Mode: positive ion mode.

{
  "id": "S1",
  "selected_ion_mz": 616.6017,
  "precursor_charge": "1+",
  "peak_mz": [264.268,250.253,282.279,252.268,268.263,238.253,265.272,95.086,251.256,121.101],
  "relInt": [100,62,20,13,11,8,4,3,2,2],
  "annotation": ["C18H34N+","C17H32N+","C18H36NO+","C17H34N+","C17H34NO+","C16H32N+","","","",""]
}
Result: Lipid: Cer 41:2;O2 (C41H79NO3, [M+H-H2O]+). Only the total of carbons and double bonds is known. RT = 3797 s

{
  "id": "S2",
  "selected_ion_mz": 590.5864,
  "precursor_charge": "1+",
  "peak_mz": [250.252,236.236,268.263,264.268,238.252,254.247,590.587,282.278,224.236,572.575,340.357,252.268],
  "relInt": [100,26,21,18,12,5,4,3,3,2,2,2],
  "annotation": ["C17H32N+","C16H30N+","C17H34NO+","C18H34N+","C16H32N+","C16H32NO+","C39H76NO2+ (precursor)","","","","",""]
}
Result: The ion is C39H76NO2+. Class: Sphingolipids. RT = 3807 s

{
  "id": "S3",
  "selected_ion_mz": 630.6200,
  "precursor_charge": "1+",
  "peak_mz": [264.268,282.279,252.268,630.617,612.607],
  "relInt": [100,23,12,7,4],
  "annotation": ["C18H34N+","C18H36NO+","C17H34N+","C42H80NO2+ (precursor)",""]
}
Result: The ion is C42H80NO2+. Class: Sphingolipids. RT = 3844 s

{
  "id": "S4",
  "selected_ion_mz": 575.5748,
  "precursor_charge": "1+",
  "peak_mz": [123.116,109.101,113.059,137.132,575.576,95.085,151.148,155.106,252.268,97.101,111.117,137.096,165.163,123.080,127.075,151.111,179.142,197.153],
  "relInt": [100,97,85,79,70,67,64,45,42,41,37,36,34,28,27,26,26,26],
  "annotation": ["C9H15+","C8H13+","C6H9O2+","C10H17+","C39H75O2+ (precursor)","C7H11+","C11H19+","C9H15O2+","","C7H13+","C8H15+","C9H13O+","C12H21+","C8H11O+","C7H11O2+","C10H15O+","C12H19O+","C12H21O2+"]
}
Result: Best ion formula, uncertain: C39H75O2+. RT = 3866 s

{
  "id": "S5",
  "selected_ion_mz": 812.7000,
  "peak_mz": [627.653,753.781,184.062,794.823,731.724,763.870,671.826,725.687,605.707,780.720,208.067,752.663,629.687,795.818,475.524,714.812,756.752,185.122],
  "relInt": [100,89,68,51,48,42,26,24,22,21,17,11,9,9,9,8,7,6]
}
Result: Unknown. RT = 3905 s

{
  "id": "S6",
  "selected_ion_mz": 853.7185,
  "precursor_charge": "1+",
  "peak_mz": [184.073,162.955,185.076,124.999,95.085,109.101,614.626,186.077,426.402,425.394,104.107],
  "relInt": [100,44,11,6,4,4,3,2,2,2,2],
  "annotation": ["C5H15NO4P+","","","C2H6O4P+","","","","","","",""]
}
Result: Level 4: C50H98N2O6P+. RT = 3906 s

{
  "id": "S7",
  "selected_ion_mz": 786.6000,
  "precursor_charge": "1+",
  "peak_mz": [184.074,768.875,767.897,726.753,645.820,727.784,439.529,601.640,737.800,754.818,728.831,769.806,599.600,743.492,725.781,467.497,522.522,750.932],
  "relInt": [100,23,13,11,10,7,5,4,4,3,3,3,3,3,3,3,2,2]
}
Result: Level 3: PC 36:2 | C44H84NO8P | [M+H]+. RT = 3916 s

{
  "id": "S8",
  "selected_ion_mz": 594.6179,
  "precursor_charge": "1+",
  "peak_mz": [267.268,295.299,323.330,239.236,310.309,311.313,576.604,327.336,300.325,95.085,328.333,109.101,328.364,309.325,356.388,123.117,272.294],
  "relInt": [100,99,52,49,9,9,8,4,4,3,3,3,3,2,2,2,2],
  "annotation": ["C18H35O+","C20H39O+","C22H43O+","C16H31O+","C20H40NO+","","C39H78NO+ loss of H2O","","","","","","","","","",""]
}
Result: Level 4: C39H79NO2 | [M+H]+. RT = 3947 s

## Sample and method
Organism: Homo sapiens
Instrument: LTQ Orbitrap Velos
This injection: material: primary lung fibroblasts; method: lipidomics LC-MS/MS, HSST3 column, positive mode; treatment: icMERS-CoV infection; time: 12 h
Project: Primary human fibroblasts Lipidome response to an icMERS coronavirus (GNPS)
